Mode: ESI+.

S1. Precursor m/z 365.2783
{95.084, 10}  {126.052, 11}(C4H9NNaO2+)  {183.174, 13}(C12H23O+ (loss of C7H15N2NaO2))  {206.150, 8}(C11H21NNaO+ (loss of C8H17NO2))  {240.233, 100}(C15H30NO+ (loss of C4H8NNaO2))  {241.236, 28}  {262.213, 28}(C15H29NNaO+ (loss of C4H9NO2))  {288.940, 6}  {291.245, 6}  {292.839, 5}  {304.248, 6}  {307.272, 84}  {308.272, 30}  {365.278, 22}(precursor)
Result: [M+Na]+ of C19H38N2O3: Lauramidopropyl betaine, CCCCCCCCCCCC(=O)NCCC[N+](C)(C)CC(=O)[O-], or an isomer much like it. (p = 0.92). tR 5.4 min.
Ranked candidates for C19H38N2O3 [M+Na]+: Lauramidopropyl betaine, CCCCCCCCCCCC(=O)NCCC[N+](C)(C)CC(=O)[O-] 92%; not listed 8%

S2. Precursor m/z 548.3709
{86.095, 9}  {104.107, 5}(C5H14NO+)  {133.087, 6}  {136.927, 5}  {184.073, 100}  {185.075, 11}  {228.975, 7}  {343.082, 5}  {419.186, 5}  {451.365, 5}  {457.203, 5}  {475.215, 32}  {476.214, 10}  {493.228, 8}
Result: Ion formula C28H55NO7P+; adduct and structure open. (p = 0.97). tR 7.0 min.

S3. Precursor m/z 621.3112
{215.142, 24}(C15H19O+)  {223.051, 66}(C11H12O3P+)  {224.057, 14}  {231.078, 14}(C10H16O4P+)  {241.060, 20}  {271.203, 47}  {279.112, 65}(C8H25O6P2+)  {297.126, 18}  {397.061, 18}(C17H19O7P2+)  {453.123, 41}(C21H27O7P2+ (loss of C12H24))  {509.183, 100}(C25H35O7P2+ (loss of C8H16))  {510.187, 24}  {565.251, 25}  {621.311, 19}(precursor)
Result: Ion C33H51O7P2+, likely [M+H]+ of C33H50O7P2; structure open. Class: Benzene and substituted derivatives. (p = 0.91). tR 9.8 min.
Ranked candidates for C33H50O7P2 [M+H]+: CC(C)(C)c1ccc(OP2OCC3(CO2)COP(=O)(Oc2ccc(C(C)(C)C)cc2C(C)(C)C)OC3)c(C(C)(C)C)c1 30%; CC(C)(C)c1ccc(OP2(=O)OCC3(CO2)COP(=O)(c2ccc(C(C)(C)C)cc2C(C)(C)C)OC3)c(C(C)(C)C)c1 (in silico) 4%; not listed 66%

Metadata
Source: Homo sapiens
Mass spectrometer: maXis
Clinical group: non-cystic fibrosis
Method: maXis
Material: sputum
Time: day -66
Project: Rapid Response non-CF1
